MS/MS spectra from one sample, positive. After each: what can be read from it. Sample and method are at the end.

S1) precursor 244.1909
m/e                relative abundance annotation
227.1641           467                C13H23O3+
209.1535           999                C13H21O2+
191.1428           295                C13H19O+
173.1324           512                C13H17+
167.1429           31
163.1480           129                C12H19+
151.1116           29
149.1324           109                C11H17+
147.1167           37
145.1011           40
133.1011           426
131.0854           89                 C10H11+
127.0752           38
125.0960           132                C8H13O+
121.1011           49
117.0697           23
111.0803           73                 C7H11O+
109.1011           22
109.0647           35
107.0855           100                C8H11+
105.0699           43                 C8H9+
99.0804            33
97.0647            75                 C6H9O+
95.0855            61                 C7H11+
95.0491            24
93.0698            50                 C7H9+
91.0542            58                 C7H7+
85.0648            25
83.0856            27
81.0700            99                 C6H9+
79.0544            24
Result: Composition C13H26NO3+; not identified further. tR 492 s.

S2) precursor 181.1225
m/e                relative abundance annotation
181.1221           999                C11H17O2+ (precursor)
163.1116           197                C11H15O+
153.1272           15                 C10H17O+
145.1010           61                 C11H13+
139.1116           20
139.0752           45                 C8H11O2+
137.1323           10                 C10H17+
135.1167           236                C10H15+
135.0813           6
125.0596           18                 C7H9O2+
123.0803           79
121.1011           88
121.0648           12                 C8H9O+
119.0854           15                 C9H11+
111.0804           5
109.1011           11                 C8H13+
107.0855           120                C8H11+
105.0697           7                  C8H9+
97.0648            7                  C6H9O+
95.0855            68                 C7H11+
93.0699            44                 C7H9+
91.0541            7                  C7H7+
81.0700            25                 C6H9+
79.0544            13                 C6H7+
Result: C11H16O2, seen as [M+H]+. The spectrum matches Dihydroactinidiolide, CC1(C)CCCC2(C)OC(=O)C=C12 (MSI level 2). Belongs to Organoheterocyclic compounds / Benzofurans. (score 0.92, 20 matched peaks). tR 472 s.

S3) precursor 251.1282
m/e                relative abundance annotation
251.1261           77                 C14H19O4+ (precursor)
233.1528           211
233.1174           645                C14H17O3+
215.1431           74
205.1580           175
205.1224           855                C13H17O2+
191.1430           84
191.1069           52                 C12H15O2+
187.1481           82
177.0910           48                 C11H13O2+
175.1118           101                C12H15O+
173.1326           70                 C13H17+
163.1118           73                 C11H15O+
157.1012           48                 C12H13+
149.0957           50                 C10H13O+
149.0597           999                C9H9O2+
147.1168           211                C11H15+
145.1012           123                C11H13+
137.0961           84                 C9H13O+
135.0804           62
133.1012           67
131.0854           43                 C10H11+
127.1116           40
123.0804           103
121.1012           54
121.0284           129                C7H5O2+
119.0855           71                 C9H11+
109.1012           61                 C8H13+
109.0648           59                 C7H9O+
107.0855           63                 C8H11+
105.0699           73                 C8H9+
99.0440            60                 C5H7O2+
95.0855            59                 C7H11+
93.0699            63                 C7H9+
85.0649            45                 C5H9O+
81.0701            45                 C6H9+
Result: Ion C14H19O4+, likely [M+H]+ of C14H18O4; structure open. Likely class: Organooxygen compounds. tR 483 s.
Chance of each structure for C14H18O4 [M+H]+: 5-(4-ethoxyphenyl)-3-methyl-5-oxopentanoic acid, CCOc1ccc(C(=O)CC(C)CC(=O)O)cc1, p=0.25; 4-(4-ethoxyphenyl)-2,3-dimethyl-4-oxobutanoic acid, CCOc1ccc(C(=O)C(C)C(C)C(=O)O)cc1, p=0.04; 6-(4-ethoxyphenyl)-6-oxohexanoic acid, CCOc1ccc(C(=O)CCCCC(=O)O)cc1, p=0.03; not listed, p=0.68

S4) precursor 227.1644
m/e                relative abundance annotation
227.1643           94                 C13H23O3+ (precursor)
209.1535           830                C13H21O2+
191.1429           388                C13H19O+
182.1815           35
173.1324           879                C13H17+
167.1430           64                 C11H19O+
163.1481           200                C12H19+
151.1117           73                 C10H15O+
149.1324           211                C11H17+
149.0961           54                 C10H13O+
147.1167           88                 C11H15+
145.1011           116                C11H13+
135.0803           36
133.1011           999
131.0855           232                C10H11+
127.0753           60                 C7H11O2+
125.0960           253                C8H13O+
123.0804           41
121.1011           126
119.0855           41                 C9H11+
117.0697           62                 C9H9+
111.0804           166                C7H11O+
109.1012           58                 C8H13+
109.0647           94                 C7H9O+
107.0855           266                C8H11+
105.0699           113                C8H9+
99.0804            53                 C6H11O+
97.0648            205                C6H9O+
95.0855            160                C7H11+
95.0491            61                 C6H7O+
93.0699            139                C7H9+
91.0542            184                C7H7+
85.0648            69                 C5H9O+
83.0856            67                 C6H11+
81.0700            249                C6H9+
79.0544            84                 C6H7+
Result: Composition C13H23O3+; not identified further. tR 493 s.

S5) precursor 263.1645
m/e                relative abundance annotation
263.1628           217                C16H23O3+ (precursor)
245.1536           162                C16H21O2+
227.1430           108                C16H19O+
217.1587           141                C15H21O+
203.1429           24
201.1636           407                C15H21+
199.1480           86                 C15H19+
187.1116           24
186.1402           24
185.1324           117                C14H17+
175.1481           50                 C13H19+
173.1324           31
171.1167           31
165.0910           30
159.1168           335                C12H15+
157.1222           94                 C9H17O2+
157.1022           26
147.1167           188                C11H15+
147.0804           33
145.1011           76                 C11H13+
133.1011           37
125.0596           90                 C7H9O2+
123.0803           351
121.1011           999
119.0855           38
105.0699           46                 C8H9+
Result: Composition C16H23O3+; not identified further. tR 484 s.

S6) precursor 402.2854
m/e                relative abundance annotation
335.2217           999                C20H31O4+
317.2111           338                C20H29O3+
299.2006           159                C20H27O2+
281.1901           55
253.1798           625                C15H25O3+
235.1694           168
217.1586           86                 C15H21O+
209.1539           47                 C13H21O2+
207.1379           194                C13H19O2+
205.1221           47                 C13H17O2+
195.1379           45                 C12H19O2+
189.1274           121                C13H17O+
183.1016           47                 C10H15O3+
179.1066           92                 C11H15O2+
177.1275           61                 C12H17O+
169.1223           169                C10H17O2+
165.0911           46                 C10H13O2+
159.1170           70                 C12H15+
151.1118           178                C10H15O+
149.0962           69                 C10H13O+
141.0910           73                 C8H13O2+
135.0804           56
133.1012           60
125.0961           429                C8H13O+
123.0804           206
121.1012           52
119.0855           57                 C9H11+
111.0804           145                C7H11O+
109.0648           98                 C7H9O+
107.0856           81                 C8H11+
99.0441            142                C5H7O2+
97.0648            51                 C6H9O+
95.0855            75                 C7H11+
95.0491            45                 C6H7O+
93.0699            82                 C7H9+
85.0649            176                C5H9O+
Result: Ion C21H40NO6+, likely [M+NH4]+ of C21H36O6; structure open. tR 497 s.

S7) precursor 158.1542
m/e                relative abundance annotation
158.1540           999                C9H20NO+ (precursor)
116.1070           24                 C6H14NO+
102.0914           129                C5H12NO+
100.0757           12                 C5H10NO+
88.0758            270                C4H10NO+
86.0602            6
81.0700            9
Result: Ion C9H20NO+, likely [M+H]+ of C9H19NO; structure open. tR 482 s.
Chance of each structure for C9H19NO [M+H]+: Nonanamide, CCCCCCCCC(N)=O, p=0.30; not listed, p=0.70

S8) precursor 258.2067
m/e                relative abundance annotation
240.1958           999                C14H26NO2+
222.1851           69                 C14H24NO+
212.2008           51                 C13H26NO+
204.1746           28
195.1743           49                 C13H23O+
195.1380           21
194.1902           268                C13H24N+
187.1480           38
177.1637           113                C13H21+
152.1432           31
139.0752           24
138.1276           52                 C9H16N+
135.1167           49                 C10H15+
124.1120           34
121.1011           100
111.0804           29
109.1012           47                 C8H13+
107.0855           46                 C8H11+
97.1011            56                 C7H13+
97.0648            23
95.0855            134                C7H11+
93.0699            35
83.0856            51                 C6H11+
81.0700            72                 C6H9+
Result: Ion C14H28NO3+, likely [M+H]+ of C14H27NO3; structure open. Likely class: Fatty Acyls. tR 487 s.
Chance of each structure for C14H27NO3 [M+H]+: 14-amino-14-oxotetradecanoic acid, NC(=O)CCCCCCCCCCCCC(=O)O (in silico), p=0.12; 14-amino-7-oxotetradecanoic acid, NCCCCCCCC(=O)CCCCCC(=O)O, p=0.06; not listed, p=0.82

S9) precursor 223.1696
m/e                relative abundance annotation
223.1690           566                C14H23O2+ (precursor)
205.1588           337                C14H21O+
205.1223           130
187.1482           298                C14H19+
177.0734           236
172.1246           130                C13H16+•
165.1274           262                C11H17O+
163.1482           142                C12H19+
163.1118           187                C11H15O+
163.0577           241
159.1168           143                C12H15+
149.0962           136                C10H13O+
147.1168           490                C11H15+
145.1012           379                C11H13+
135.1167           98                 C10H15+
135.0804           94
133.1011           98
131.0855           275
127.1117           95                 C8H15O+
125.0961           152                C8H13O+
123.1167           144                C9H15+
123.0804           292
121.1012           238
119.0855           306                C9H11+
111.0804           174                C7H11O+
111.0441           120                C6H7O2+
109.1012           565                C8H13+
109.0648           181                C7H9O+
107.0856           360                C8H11+
105.0699           138                C8H9+
99.0441            999                C5H7O2+
95.0856            207                C7H11+
95.0492            181                C6H7O+
93.0699            175                C7H9+
85.0649            130                C5H9O+
81.0701            139                C6H9+
Result: Composition C14H23O2+; not identified further. tR 475 s.

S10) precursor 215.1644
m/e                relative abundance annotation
169.1587           47                 C11H21O+
161.1326           24
155.0258           48
151.1482           999                C11H19+
123.1167           26
121.1012           41
111.1168           137                C8H15+
109.1012           389                C8H13+
97.1012            60                 C7H13+
95.0856            489                C7H11+
85.0649            30
83.0857            62                 C6H11+
81.0701            131                C6H9+
Result: Composition C12H23O3+; not identified further. tR 469 s.

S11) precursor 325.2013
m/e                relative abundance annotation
325.1976           299                C18H29O5+ (precursor)
307.1908           172                C18H27O4+
289.1798           189                C18H25O3+
289.1419           255
267.1592           333                C15H23O4+
209.1168           146                C12H17O3+
185.1324           155
169.0860           577                C9H13O3+
165.0909           174                C10H13O2+
163.1118           375                C11H15O+
151.0755           152                C9H11O2+
149.0962           160                C10H13O+
145.1013           165                C11H13+
141.0909           144                C8H13O2+
139.1116           233                C9H15O+
139.0754           248                C8H11O2+
137.0961           202                C9H13O+
135.0804           181
133.1012           151
125.0961           183                C8H13O+
123.0804           999
121.1012           708
119.0855           217                C9H11+
113.0598           198                C6H9O2+
111.0805           270                C7H11O+
109.1013           177                C8H13+
109.0649           501                C7H9O+
107.0855           239                C8H11+
105.0699           151                C8H9+
101.0597           168                C5H9O2+
99.0441            232                C5H7O2+
97.0649            312                C6H9O+
95.0856            231                C7H11+
95.0492            156                C6H7O+
93.0699            208                C7H9+
81.0701            167                C6H9+
Result: Composition C18H29O5+; not identified further. tR 469 s.

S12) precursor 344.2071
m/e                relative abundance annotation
327.1804           140                C17H27O6+
309.2054           33
309.1708           298                C17H25O5+
253.1072           89
235.0966           27
225.1123           378                C12H17O4+
211.0965           366                C11H15O4+
209.1532           42                 C13H21O2+
209.1175           40                 C12H17O3+
207.1017           272
193.0860           66
191.1066           43
183.1017           29
179.1066           124                C11H15O2+
169.0497           50                 C8H9O4+
165.0910           999                C10H13O2+
153.0911           45                 C9H13O2+
149.0963           30
141.0910           28
139.0753           31
137.0961           72                 C9H13O+
125.0961           27
123.0804           107
121.1012           37
119.0856           32
115.0754           35
113.0597           44                 C6H9O2+
111.0806           44                 C7H11O+
109.1012           61                 C8H13+
109.0648           48                 C7H9O+
107.0856           36
99.0805            416                C6H11O+
99.0442            55                 C5H7O2+
97.0649            55                 C6H9O+
95.0855            47                 C7H11+
93.0699            28
Result: Ion C17H30NO6+, likely [M+NH4]+ of C17H26O6; structure open. tR 468 s.

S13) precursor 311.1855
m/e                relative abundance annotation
293.1746           173                C17H25O4+
275.1642           204                C17H23O3+
217.1227           243                C14H17O2+
193.1222           158                C12H17O2+
179.1065           160                C11H15O2+
175.1118           179                C12H15O+
173.1174           281                C9H17O3+
163.0736           157
159.1170           185                C12H15+
157.0862           931                C8H13O3+
155.1066           175                C9H15O2+
153.0910           200                C9H13O2+
151.1119           156                C10H15O+
141.0910           197                C8H13O2+
139.0754           999                C8H11O2+
137.0962           306                C9H13O+
133.1012           190
125.0961           233                C8H13O+
125.0598           156                C7H9O2+
123.0805           843
121.1012           275
119.0856           222                C9H11+
115.0754           331                C6H11O2+
111.0805           667                C7H11O+
109.1013           949                C8H13+
109.0648           287                C7H9O+
107.0856           241                C8H11+
99.0441            298                C5H7O2+
97.0649            814                C6H9O+
95.0856            345                C7H11+
95.0492            182                C6H7O+
93.0700            299                C7H9+
90.0550            175
85.0650            177                C5H9O+
83.0857            174                C6H11+
81.0701            203                C6H9+
Result: Composition C17H27O5+; not identified further. tR 479 s.

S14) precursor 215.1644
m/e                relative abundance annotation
215.1641           511                C12H23O3+ (precursor)
197.1533           44
179.1429           25                 C12H19O+
169.1586           59
161.1324           244                C12H17+
151.1480           372
135.1167           42                 C10H15+
133.1011           78
121.1011           278
119.0854           75                 C9H11+
111.1167           51                 C8H15+
109.1011           370                C8H13+
105.0698           82                 C8H9+
99.0804            31                 C6H11O+
97.1011            68                 C7H13+
97.0647            69                 C6H9O+
95.0855            999                C7H11+
93.0699            113                C7H9+
91.0542            30                 C7H7+
87.0805            61                 C5H11O+
85.0649            51                 C5H9O+
83.0856            306                C6H11+
81.0700            432                C6H9+
79.0544            70                 C6H7+
Result: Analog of 3-Hydroxydecanoic acid (CCCCCCCC(O)CC(=O)O); mass difference +26.0157, +C2H2. Ion C12H23O3+, neutral C12H22O3. Most simply C2H2 more (two carbons and a double bond), position undetermined. The formula is firmer than the structure. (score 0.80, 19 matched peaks). tR 494 s.

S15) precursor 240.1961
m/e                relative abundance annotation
240.1958           999                C14H26NO2+ (precursor)
222.1852           97                 C14H24NO+
222.1565           56
212.2009           86                 C13H26NO+
204.1747           62                 C14H22N+
204.1463           58
195.1742           97                 C13H23O+
194.1903           636                C13H24N+
187.1481           68                 C14H19+
181.1584           49                 C12H21O+
180.1464           199
177.1637           227                C13H21+
164.1152           59
163.1481           91                 C12H19+
162.1361           86
152.1431           90                 C10H18N+
138.1277           136                C9H16N+
135.1167           160                C10H15+
124.1121           95                 C8H14N+
123.0803           47
121.1011           280
114.0914           47                 C6H12NO+
111.1168           54                 C8H15+
111.0804           93                 C7H11O+
110.1045           62
109.1012           172                C8H13+
107.0855           175                C8H11+
100.0756           51                 C5H10NO+
97.1012            178                C7H13+
97.0648            73                 C6H9O+
95.0855            424                C7H11+
93.0699            128                C7H9+
85.0649            50                 C5H9O+
83.0857            172                C6H11+
81.0701            231                C6H9+
79.0544            68                 C6H7+
Result: Composition C14H26NO2+; not identified further. tR 487 s.

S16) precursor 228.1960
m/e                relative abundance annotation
228.1955           103                C13H26NO2+ (precursor)
211.1690           77                 C13H23O2+
210.1848           27
210.1568           41
193.1585           259                C13H21O+
175.1479           653                C13H19+
174.1357           45
151.1480           108                C11H19+
151.1117           38
149.1324           77                 C11H17+
147.1166           124                C11H15+
137.0959           85
135.1166           62                 C10H15+
134.1044           41
133.1010           229
129.0908           29
125.0960           32
123.1166           84                 C9H15+
123.0802           47
121.1010           62
119.0854           185                C9H11+
111.1167           45                 C8H15+
111.0803           109                C7H11O+
109.1011           645                C8H13+
107.0854           79                 C8H11+
105.0698           70                 C8H9+
99.0803            33
97.1011            271                C7H13+
97.0647            90                 C6H9O+
95.0854            999                C7H11+
93.0698            127                C7H9+
91.0541            59                 C7H7+
85.0648            59                 C5H9O+
83.0856            368                C6H11+
81.0700            417                C6H9+
79.0543            57                 C6H7+
Result: Composition C13H26NO2+; not identified further. Likely class: Fatty Acyls. tR 491 s.

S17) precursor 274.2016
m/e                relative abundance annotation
257.1749           743                C14H25O4+
239.1642           105                C14H23O3+
221.1538           528                C14H21O2+
211.1696           96                 C13H23O2+
193.1587           999                C13H21O+
175.1482           476                C13H19+
173.1175           72                 C9H17O3+
161.1325           79                 C12H17+
155.1067           80                 C9H15O2+
147.1169           67                 C11H15+
143.1068           94                 C8H15O2+
139.1117           179                C9H15O+
135.1168           240                C10H15+
133.1013           177
127.1118           134                C8H15O+
125.0962           180                C8H13O+
123.1168           145                C9H15+
123.0805           190
121.1012           866
119.0856           149                C9H11+
113.0597           114                C6H9O2+
111.0805           63                 C7H11O+
109.1013           277                C8H13+
109.0649           75                 C7H9O+
107.0856           141                C8H11+
105.0700           73                 C8H9+
101.0598           133                C5H9O2+
99.0805            487                C6H11O+
99.0441            92                 C5H7O2+
97.1013            81                 C7H13+
97.0648            217                C6H9O+
95.0856            250                C7H11+
93.0699            164                C7H9+
85.0649            240                C5H9O+
83.0858            97                 C6H11+
81.0701            121                C6H9+
Result: Composition C14H28NO4+; not identified further. tR 479 s.

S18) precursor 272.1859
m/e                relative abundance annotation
255.1590           92                 C14H23O4+
237.1850           31
237.1490           21
179.1067           21
177.1272           31
159.1168           102                C12H15+
157.0861           46                 C8H13O3+
141.0909           393                C8H13O2+
139.0753           36
137.0960           327                C9H13O+
135.1167           45                 C10H15+
123.0804           581
121.1011           78
119.0855           74                 C9H11+
115.0753           37
111.0804           38
109.1012           144                C8H13+
107.0854           35
101.0597           116                C5H9O2+
99.0804            205                C6H11O+
99.0440            371                C5H7O2+
97.0648            999                C6H9O+
95.0855            397                C7H11+
93.0699            37
81.0700            23
79.0544            92                 C6H7+
Result: Composition C14H26NO4+; not identified further. tR 495 s.

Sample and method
Source given for the study: environmental samples
Acquired on: Q Exactive
Preparation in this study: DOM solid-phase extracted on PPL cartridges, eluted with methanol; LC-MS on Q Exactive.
Sample: setting: water depth 900 m; material: seawater dissolved organic matter (PPL extract); extract: PPL solid-phase extraction, methanol
Project: DOM - Patagonia Fjord
Tags: DOM, non-targted metabolomics, Sea water, Patagonia
